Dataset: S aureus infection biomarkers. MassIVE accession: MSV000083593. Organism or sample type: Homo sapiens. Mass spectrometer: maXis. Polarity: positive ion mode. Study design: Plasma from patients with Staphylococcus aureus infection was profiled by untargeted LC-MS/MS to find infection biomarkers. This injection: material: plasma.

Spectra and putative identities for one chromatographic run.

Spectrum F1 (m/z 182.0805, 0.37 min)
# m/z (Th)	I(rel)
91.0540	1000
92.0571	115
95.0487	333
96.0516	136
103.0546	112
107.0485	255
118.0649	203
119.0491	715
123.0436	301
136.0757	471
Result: Neutral formula C9H11NO3 ([M+H]+); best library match Tyrosine, SMILES NC(Cc1ccc(O)cc1)C(=O)O.
Peak assignments: m/z 91.0540 C7H7+ benzyl/tropylium; m/z 95.0487 C6H7O+ from *c1ccc(O)cc1; m/z 103.0546 C8H7+; m/z 107.0485 C7H7O+ hydroxybenzyl; m/z 118.0649 C8H8N+; m/z 119.0491 C8H7O+; m/z 123.0436 C7H7O2+; m/z 136.0757 C8H10NO+ tyrosine immonium

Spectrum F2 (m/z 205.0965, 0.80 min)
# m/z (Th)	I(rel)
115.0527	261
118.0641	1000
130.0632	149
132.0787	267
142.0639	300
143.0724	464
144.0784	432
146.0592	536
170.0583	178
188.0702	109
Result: Neutral formula C11H12N2O2 ([M+H]+); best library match Tryptophan, SMILES NC(Cc1c[nH]c2ccccc12)C(=O)O. Class: Organoheterocyclic compounds / Indoles and derivatives.
Peak assignments: m/z 115.0527 C9H7+; m/z 118.0641 C8H8N+ from *c1c[nH]c2ccccc12; m/z 142.0639 C10H8N+; m/z 143.0724 C10H9N+•; m/z 146.0592 C9H8NO+; m/z 170.0583 C11H8NO+; m/z 188.0702 C11H10NO2+

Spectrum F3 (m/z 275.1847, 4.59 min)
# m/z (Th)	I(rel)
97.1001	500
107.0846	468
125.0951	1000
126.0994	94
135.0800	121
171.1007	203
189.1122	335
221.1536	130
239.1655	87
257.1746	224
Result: Ion C14H27O5+, likely [M+H]+ of C14H26O5; structure open. Estimated probability 0.95.
Chance of each structure for C14H26O5 [M+H]+: neopentyl glycol azelate, CC(C)(CO)COC(=O)CCCCCCCC(=O)O 30%; 9-(5-hydroxypentoxy)-9-oxononanoic acid, O=C(O)CCCCCCCC(=O)OCCCCCO 9%; other 61%
Peak assignments: m/z 97.1001 C7H13+; m/z 107.0846 C8H11+; m/z 125.0951 C8H13O+; m/z 135.0800 C9H11O+; m/z 171.1007 C9H15O3+; m/z 189.1122 C9H17O4+; m/z 221.1536 C14H21O2+; m/z 257.1746 C14H25O4+

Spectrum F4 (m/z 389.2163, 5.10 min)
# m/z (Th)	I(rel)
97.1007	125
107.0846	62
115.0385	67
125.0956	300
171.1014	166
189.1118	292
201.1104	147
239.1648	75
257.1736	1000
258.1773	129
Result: Ion C19H33O8+, likely [M+H]+ of C19H32O8; structure open. Likely class: Fatty Acyls. Estimated probability 0.96.
Chance of each structure for C19H32O8 [M+H]+: CC(C)(COC(=O)CCCCCCCC(=O)O)COC(=O)CCCC(=O)O (in silico) 17%; other 83%
Peak assignments: m/z 97.1007 C7H13+; m/z 107.0846 C8H11+; m/z 115.0385 C5H7O3+; m/z 125.0956 C8H13O+; m/z 171.1014 C9H15O3+; m/z 189.1118 C9H17O4+; m/z 201.1104 C10H17O4+; m/z 239.1648 C14H23O3+; m/z 257.1736 C14H25O4+

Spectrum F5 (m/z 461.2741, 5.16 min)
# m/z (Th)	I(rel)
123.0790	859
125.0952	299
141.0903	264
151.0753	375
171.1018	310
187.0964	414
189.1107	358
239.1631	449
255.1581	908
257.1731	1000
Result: Ion C23H41O9+, likely [M+H]+ of C23H40O9; structure open. Estimated probability 0.92.
Peak assignments: m/z 123.0790 C8H11O+; m/z 125.0952 C8H13O+; m/z 141.0903 C8H13O2+; m/z 151.0753 C9H11O2+; m/z 171.1018 C9H15O3+; m/z 187.0964 C9H15O4+; m/z 189.1107 C9H17O4+; m/z 239.1631 C14H23O3+; m/z 255.1581 C14H23O4+; m/z 257.1731 C14H25O4+

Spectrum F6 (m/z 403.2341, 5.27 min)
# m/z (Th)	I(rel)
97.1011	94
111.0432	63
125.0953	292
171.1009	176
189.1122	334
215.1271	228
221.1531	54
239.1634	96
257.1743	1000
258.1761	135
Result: Ion C20H35O8+, likely [M+H]+ of C20H34O8; structure open. Estimated probability 0.97.
Chance of each structure for C20H34O8 [M+H]+: CC(C)(COC(=O)CCCCCCCC(=O)O)COC(=O)CCCCC(=O)O (in silico) 18%; other 82%
Peak assignments: m/z 97.1011 C7H13+; m/z 111.0432 C6H7O2+; m/z 125.0953 C8H13O+; m/z 171.1009 C9H15O3+; m/z 189.1122 C9H17O4+; m/z 215.1271 C11H19O4+; m/z 221.1531 C14H21O2+; m/z 239.1634 C14H23O3+; m/z 257.1743 C14H25O4+

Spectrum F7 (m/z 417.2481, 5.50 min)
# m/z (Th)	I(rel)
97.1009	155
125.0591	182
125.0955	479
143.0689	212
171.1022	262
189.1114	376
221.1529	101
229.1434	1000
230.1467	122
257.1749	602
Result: Ion C21H37O8+, likely [M+H]+ of C21H36O8; structure open. Estimated probability 0.92.
Chance of each structure for C21H36O8 [M+H]+: 9-[2-(8-carboxyoctanoyloxy)propoxy]-9-oxononanoic acid, CC(COC(=O)CCCCCCCC(=O)O)OC(=O)CCCCCCCC(=O)O 22%; O=C(O)CCCCCCCC(=O)OCCCOC(=O)CCCCCCCC(=O)O (in silico) 7%; other 71%
Peak assignments: m/z 97.1009 C7H13+; m/z 125.0591 C7H9O2+; m/z 125.0955 C8H13O+; m/z 143.0689 C7H11O3+; m/z 189.1114 C9H17O4+; m/z 221.1529 C14H21O2+; m/z 229.1434 C12H21O4+; m/z 257.1749 C14H25O4+

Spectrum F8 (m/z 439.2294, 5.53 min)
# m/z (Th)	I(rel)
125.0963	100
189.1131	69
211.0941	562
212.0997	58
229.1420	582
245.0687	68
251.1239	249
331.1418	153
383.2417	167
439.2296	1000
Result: Ion C21H36NaO8+, likely [M+Na]+ of C21H36O8; structure open. Estimated probability 0.94.
Chance of each structure for C21H36O8 [M+Na]+: 9-[2-(8-carboxyoctanoyloxy)propoxy]-9-oxononanoic acid, CC(COC(=O)CCCCCCCC(=O)O)OC(=O)CCCCCCCC(=O)O 50%; O=C(O)CCCCCCCC(=O)OCCCOC(=O)CCCCCCCC(=O)O (in silico) 3%; other 47%
Peak assignments: m/z 125.0963 C8H13O+; m/z 229.1420 C12H21O4+; m/z 251.1239 C12H20NaO4+; m/z 439.2296 C21H36NaO8+ precursor

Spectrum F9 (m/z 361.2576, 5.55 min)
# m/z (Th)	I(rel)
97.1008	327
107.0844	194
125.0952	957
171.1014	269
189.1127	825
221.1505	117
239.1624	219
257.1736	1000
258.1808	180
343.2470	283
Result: Ion C19H37O6+, likely [M+H]+ of C19H36O6; structure open. Likely class: Fatty Acyls. Estimated probability 0.95.
Chance of each structure for C19H36O6 [M+H]+: CC(C)(CO)COC(=O)CCCCCCCC(=O)OCC(C)(C)CO (in silico) 8%; bis(5-hydroxypentyl) nonanedioate, O=C(CCCCCCCC(=O)OCCCCCO)OCCCCCO 7%; other 85%
Peak assignments: m/z 97.1008 C7H13+; m/z 107.0844 C8H11+; m/z 125.0952 C8H13O+; m/z 171.1014 C9H15O3+; m/z 189.1127 C9H17O4+; m/z 257.1736 C14H25O4+; m/z 343.2470 C19H35O5+

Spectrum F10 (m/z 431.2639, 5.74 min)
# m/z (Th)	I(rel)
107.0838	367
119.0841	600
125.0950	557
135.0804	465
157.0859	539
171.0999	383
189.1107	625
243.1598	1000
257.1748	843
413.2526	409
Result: Ion C22H39O8+, likely [M+H]+ of C22H38O8; structure open. Estimated probability 0.97.
Chance of each structure for C22H38O8 [M+H]+: CC(C)(COC(=O)CCCCCCCC(=O)O)COC(=O)CCCCCCC(=O)O (in silico) 19%; other 81%
Peak assignments: m/z 119.0841 C9H11+; m/z 125.0950 C8H13O+; m/z 135.0804 C9H11O+; m/z 157.0859 C8H13O3+; m/z 171.0999 C9H15O3+; m/z 189.1107 C9H17O4+; m/z 243.1598 C13H23O4+; m/z 257.1748 C14H25O4+; m/z 413.2526 C22H37O7+

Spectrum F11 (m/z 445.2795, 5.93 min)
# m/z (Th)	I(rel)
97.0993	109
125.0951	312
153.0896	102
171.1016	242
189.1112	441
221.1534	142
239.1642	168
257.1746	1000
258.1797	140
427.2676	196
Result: Ion C23H41O8+, likely [M+H]+ of C23H40O8; structure open. Estimated probability 0.99.
Chance of each structure for C23H40O8 [M+H]+: CC(C)(COC(=O)CCCCCCCC(=O)O)COC(=O)CCCCCCCC(=O)O (in silico) 14%; O=C(O)CCCCCCCC(=O)OCCCCCOC(=O)CCCCCCCC(=O)O (in silico) 4%; other 82%
Peak assignments: m/z 125.0951 C8H13O+; m/z 153.0896 C9H13O2+; m/z 171.1016 C9H15O3+; m/z 189.1112 C9H17O4+; m/z 221.1534 C14H21O2+; m/z 239.1642 C14H23O3+; m/z 257.1746 C14H25O4+; m/z 427.2676 C23H39O7+

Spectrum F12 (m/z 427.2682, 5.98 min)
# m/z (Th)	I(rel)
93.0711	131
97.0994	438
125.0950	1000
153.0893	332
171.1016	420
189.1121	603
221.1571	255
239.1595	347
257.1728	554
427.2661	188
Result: The ion is C23H39O7+. This ion alone may not settle the call. Estimated probability 0.92.
Peak assignments: m/z 125.0950 C8H13O+; m/z 153.0893 C9H13O2+; m/z 171.1016 C9H15O3+; m/z 189.1121 C9H17O4+; m/z 257.1728 C14H25O4+; m/z 427.2661 C23H39O7+ precursor

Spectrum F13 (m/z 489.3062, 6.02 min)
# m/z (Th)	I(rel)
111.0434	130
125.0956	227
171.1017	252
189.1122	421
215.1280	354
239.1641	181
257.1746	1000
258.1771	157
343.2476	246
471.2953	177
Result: Ion C25H45O9+, likely [M+H]+ of C25H44O9; structure open. Estimated probability 0.94.
Peak assignments: m/z 111.0434 C6H7O2+; m/z 125.0956 C8H13O+; m/z 171.1017 C9H15O3+; m/z 189.1122 C9H17O4+; m/z 215.1280 C11H19O4+; m/z 239.1641 C14H23O3+; m/z 257.1746 C14H25O4+; m/z 343.2476 C19H35O5+; m/z 471.2953 C25H43O8+

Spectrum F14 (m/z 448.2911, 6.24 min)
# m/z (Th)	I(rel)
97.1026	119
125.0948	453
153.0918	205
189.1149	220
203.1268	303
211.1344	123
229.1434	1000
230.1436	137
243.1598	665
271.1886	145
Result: The ion is C22H42NO8+. Estimated probability 0.98.
Peak assignments: m/z 125.0948 C8H13O+; m/z 189.1149 C12H15NO+•; m/z 203.1268 C10H19O4+; m/z 211.1344 C15H17N+•; m/z 229.1434 C12H21O4+; m/z 243.1598 C13H23O4+; m/z 271.1886 C15H27O4+

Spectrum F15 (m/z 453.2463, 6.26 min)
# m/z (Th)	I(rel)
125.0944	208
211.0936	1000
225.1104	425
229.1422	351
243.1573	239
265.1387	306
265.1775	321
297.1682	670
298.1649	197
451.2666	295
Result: Ion C22H38NaO8+, likely [M+Na]+ of C22H38O8; structure open. This ion alone may not settle the call. Estimated probability 0.92.
Peak assignments: m/z 211.0936 C9H16NaO4+; m/z 229.1422 C12H21O4+; m/z 265.1387 C13H22NaO4+

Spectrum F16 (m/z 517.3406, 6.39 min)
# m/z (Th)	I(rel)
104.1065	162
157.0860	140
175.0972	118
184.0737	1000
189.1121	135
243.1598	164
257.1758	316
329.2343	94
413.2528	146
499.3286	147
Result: Ion C26H50N2O6P+, likely [M+H]+ of C26H49N2O6P; structure open. Estimated probability 0.93.
Peak assignments: m/z 104.1065 C5H14NO+; m/z 157.0860 C8H13O3+; m/z 175.0972 C11H13NO+•; m/z 413.2528 C21H38N2O4P+; m/z 499.3286 C26H48N2O5P+

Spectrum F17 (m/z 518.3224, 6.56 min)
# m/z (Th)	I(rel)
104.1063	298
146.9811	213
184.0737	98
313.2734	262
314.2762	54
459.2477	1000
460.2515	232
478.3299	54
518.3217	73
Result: [M+Na]+ of LPC 16:0, C24H50NO7P. Estimated probability 0.96.
Peak assignments: m/z 104.1063 C5H14NO+; m/z 146.9811 C2H5NaO4P+; m/z 313.2734 C19H37O3+; m/z 459.2477 C21H41NaO7P+; m/z 478.3299 C24H49NO6P+

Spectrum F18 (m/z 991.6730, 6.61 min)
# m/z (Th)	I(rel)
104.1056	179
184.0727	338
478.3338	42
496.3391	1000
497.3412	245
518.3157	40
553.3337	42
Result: The ion is C48H101N2O14P2+. Likely class: Glycerophospholipids. Estimated probability 0.98.
Peak assignments: m/z 104.1056 C5H14NO+; m/z 184.0727 C5H15NO4P+

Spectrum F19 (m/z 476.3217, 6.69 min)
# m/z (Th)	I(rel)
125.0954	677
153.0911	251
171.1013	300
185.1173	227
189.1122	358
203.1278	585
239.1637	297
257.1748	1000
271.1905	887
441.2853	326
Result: Ion C24H46NO8+, likely [M+NH4]+ of C24H42O8; structure open. Estimated probability 1.00.
Peak assignments: m/z 125.0954 C8H13O+; m/z 153.0911 C9H13O2+; m/z 171.1013 C9H15O3+; m/z 185.1173 C10H17O3+; m/z 189.1122 C9H17O4+; m/z 203.1278 C10H19O4+; m/z 239.1637 C14H23O3+; m/z 257.1748 C14H25O4+; m/z 271.1905 C15H27O4+; m/z 441.2853 C24H41O7+

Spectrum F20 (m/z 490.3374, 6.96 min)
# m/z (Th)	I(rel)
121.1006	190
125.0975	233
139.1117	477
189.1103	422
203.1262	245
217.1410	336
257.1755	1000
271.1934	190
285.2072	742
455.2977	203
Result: The ion is C25H48NO8+. Estimated probability 0.99.
Peak assignments: m/z 121.1006 C9H13+; m/z 139.1117 C9H15O+; m/z 189.1103 C9H17O4+; m/z 203.1262 C10H19O4+; m/z 217.1410 C11H21O4+; m/z 455.2977 C25H43O7+

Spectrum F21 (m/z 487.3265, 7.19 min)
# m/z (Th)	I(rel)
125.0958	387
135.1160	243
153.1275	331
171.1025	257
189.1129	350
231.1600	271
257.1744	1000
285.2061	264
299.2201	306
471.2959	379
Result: The ion is C26H47O8+. This ion alone may not settle the call. Estimated probability 0.93.
Peak assignments: m/z 125.0958 C8H13O+; m/z 135.1160 C10H15+; m/z 153.1275 C10H17O+; m/z 257.1744 C14H25O4+; m/z 285.2061 C16H29O4+; m/z 299.2201 C17H31O4+; m/z 471.2959 C25H43O8+

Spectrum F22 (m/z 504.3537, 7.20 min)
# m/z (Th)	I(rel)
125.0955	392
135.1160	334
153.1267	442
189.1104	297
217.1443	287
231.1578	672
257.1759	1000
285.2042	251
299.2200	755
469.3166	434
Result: The ion is C26H50NO8+. Estimated probability 0.96.
Peak assignments: m/z 125.0955 C8H13O+; m/z 135.1160 C10H15+; m/z 153.1267 C10H17O+; m/z 189.1104 C9H17O4+; m/z 217.1443 C14H19NO+•; m/z 231.1578 C12H23O4+; m/z 257.1759 C17H23NO+•; m/z 285.2042 C16H29O4+; m/z 299.2200 C17H31O4+; m/z 469.3166 C26H45O7+

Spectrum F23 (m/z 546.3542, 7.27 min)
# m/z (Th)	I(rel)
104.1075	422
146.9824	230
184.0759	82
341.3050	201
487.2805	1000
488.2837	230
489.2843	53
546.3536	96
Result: Lipid LPC 18:0 (C26H54NO7P, [M+Na]+), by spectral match. Compound class: lysophosphatidylcholine.
Peak assignments: m/z 104.1075 C5H14NO+; m/z 146.9824 C4H4O4P+; m/z 184.0759 C12H10NO+; m/z 341.3050 C21H41O3+; m/z 487.2805 C23H45NaO7P+; m/z 546.3536 C26H54NNaO7P+ precursor

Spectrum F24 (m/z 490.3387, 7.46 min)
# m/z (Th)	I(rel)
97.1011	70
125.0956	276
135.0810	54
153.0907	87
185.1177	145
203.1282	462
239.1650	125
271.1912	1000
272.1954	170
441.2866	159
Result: Ion C25H48NO8+, likely [M+NH4]+ of C25H44O8; structure open. Likely class: Fatty Acyls. Estimated probability 0.99.
Chance of each structure for C25H44O8 [M+NH4]+: COC(=O)CCCCCCCC(=O)OCC(C)(C)COC(=O)CCCCCCCC(=O)OC (in silico) 17%; other 83%
Peak assignments: m/z 97.1011 C7H13+; m/z 125.0956 C8H13O+; m/z 135.0810 C9H11O+; m/z 153.0907 C9H13O2+; m/z 185.1177 C10H17O3+; m/z 203.1282 C10H19O4+; m/z 239.1650 C17H21N+•; m/z 271.1912 C15H27O4+

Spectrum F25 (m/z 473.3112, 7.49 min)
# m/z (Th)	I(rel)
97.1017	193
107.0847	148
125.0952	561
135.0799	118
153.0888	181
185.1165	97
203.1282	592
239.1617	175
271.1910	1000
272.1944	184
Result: The ion is C25H45O8+. This ion alone may not settle the call. Estimated probability 0.92.
Peak assignments: m/z 97.1017 C7H13+; m/z 107.0847 C8H11+; m/z 125.0952 C8H13O+; m/z 135.0799 C9H11O+; m/z 185.1165 C10H17O3+; m/z 203.1282 C10H19O4+; m/z 239.1617 C14H23O3+; m/z 271.1910 C15H27O4+

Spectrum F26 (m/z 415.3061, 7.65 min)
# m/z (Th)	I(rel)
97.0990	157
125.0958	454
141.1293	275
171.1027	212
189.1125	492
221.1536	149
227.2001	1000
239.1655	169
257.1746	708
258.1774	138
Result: Ion C23H43O6+, likely [M+H]+ of C23H42O6; structure open. Likely class: Fatty Acyls. Estimated probability 0.98.
Chance of each structure for C23H42O6 [M+H]+: CCCCCCCCC(=O)OCC(C)(C)COC(=O)CCCCCCCC(=O)O (in silico) 15%; CC(CC(=O)OCC(C)(C)COC(=O)CC(C)CC(C)(C)C(=O)O)CC(C)(C)C (in silico) 5%; other 80%
Peak assignments: m/z 125.0958 C8H13O+; m/z 189.1125 C9H17O4+; m/z 221.1536 C14H21O2+; m/z 227.2001 C14H27O2+; m/z 257.1746 C14H25O4+

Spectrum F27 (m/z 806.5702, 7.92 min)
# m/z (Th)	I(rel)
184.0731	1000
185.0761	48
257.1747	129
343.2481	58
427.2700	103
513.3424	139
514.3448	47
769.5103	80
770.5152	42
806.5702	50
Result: PC 38:6, C46H80NO8P, [M+H]+; phosphatidylcholine by its class-specific fragments.
Peak assignments: m/z 184.0731 C5H15NO4P+; m/z 257.1747 C14H25O4+; m/z 343.2481 C19H35O5+; m/z 806.5702 C46H81NO8P+ precursor

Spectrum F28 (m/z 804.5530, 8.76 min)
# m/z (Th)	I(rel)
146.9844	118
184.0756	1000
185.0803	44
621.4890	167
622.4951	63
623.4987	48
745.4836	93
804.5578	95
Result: [M+H]+ of PC 38:7, C46H78NO8P. Estimated probability 0.94.
Peak assignments: m/z 146.9844 C4H4O4P+; m/z 184.0756 C12H10NO+; m/z 804.5578 C46H79NO8P+ precursor

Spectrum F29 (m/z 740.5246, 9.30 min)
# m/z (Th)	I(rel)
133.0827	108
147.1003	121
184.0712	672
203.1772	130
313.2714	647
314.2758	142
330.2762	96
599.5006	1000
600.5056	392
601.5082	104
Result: The ion is C41H75NO8P+. Likely class: Glycerophospholipids. Estimated probability 0.98.
Peak assignments: m/z 147.1003 C7H15O3+; m/z 184.0712 C5H15NO4P+; m/z 203.1772 C15H23+; m/z 313.2714 C19H37O3+; m/z 330.2762 C22H36NO+; m/z 599.5006 C39H67O4+

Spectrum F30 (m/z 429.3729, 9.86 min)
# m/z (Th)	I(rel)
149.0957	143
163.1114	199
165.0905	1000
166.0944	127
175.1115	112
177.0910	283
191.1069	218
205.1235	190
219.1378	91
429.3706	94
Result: The ion is C29H49O2+. Likely class: Prenol lipids. Estimated probability 0.99.
Chance of each structure: Cc1c(C)c2c(c(C)c1O)C=CC(C)(CCCC(C)CCCC(C)CCCC(C)C)O2 as [M+H]+ 12%; Tocopherylquinone, CC1=C(C)C(=O)C(CCC(C)(O)CCCC(C)CCCC(C)CCCC(C)C)=C(C)C1=O as [M+H-H2O]+ 9%; Cc1c(C)c2c(c(C)c1O)CCC(C)(CCCC(C)CCCC(C)CCCC(C)(C)O)O2 as [M+H-H2O]+ 4%; 13-hydroxy-alpha-tocopherol, Cc1c(C)c2c(c(C)c1O)CCC(C)(CCCC(C)CCCC(C)CCCC(C)CO)O2 as [M+H-H2O]+ 3%; other 72%
Peak assignments: m/z 149.0957 C10H13O+; m/z 163.1114 C11H15O+; m/z 165.0905 C10H13O2+; m/z 175.1115 C12H15O+; m/z 177.0910 C11H13O2+; m/z 191.1069 C12H15O2+; m/z 219.1378 C14H19O2+; m/z 429.3706 C29H49O2+ precursor

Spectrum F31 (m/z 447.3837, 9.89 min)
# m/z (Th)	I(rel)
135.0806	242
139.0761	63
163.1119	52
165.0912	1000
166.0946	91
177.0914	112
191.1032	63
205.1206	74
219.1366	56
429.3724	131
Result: The ion is C29H51O3+. Estimated probability 1.00.
Peak assignments: m/z 135.0806 C9H11O+; m/z 163.1119 C11H15O+; m/z 165.0912 C10H13O2+; m/z 177.0914 C11H13O2+; m/z 205.1206 C13H17O2+; m/z 219.1366 C14H19O2+; m/z 429.3724 C29H49O2+

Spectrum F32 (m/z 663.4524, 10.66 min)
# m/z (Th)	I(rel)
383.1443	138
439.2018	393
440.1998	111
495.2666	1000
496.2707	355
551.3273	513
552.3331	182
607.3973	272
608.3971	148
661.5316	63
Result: Level 2: Tris(2,4-di-tert-butylphenyl)phosphate | C42H63O4P | [M+H]+ | CC(C)(C)c1ccc(OP(=O)(Oc2ccc(C(C)(C)C)cc2C(C)(C)C)Oc2ccc(C(C)(C)C)cc2C(C)(C)C)c(C(C)(C)C)c1 No standard was run, so an isomer is possible.
Peak assignments: m/z 439.2018 C26H32O4P+; m/z 495.2666 C30H40O4P+; m/z 551.3273 C34H48O4P+; m/z 608.3971 C38H57O4P+•
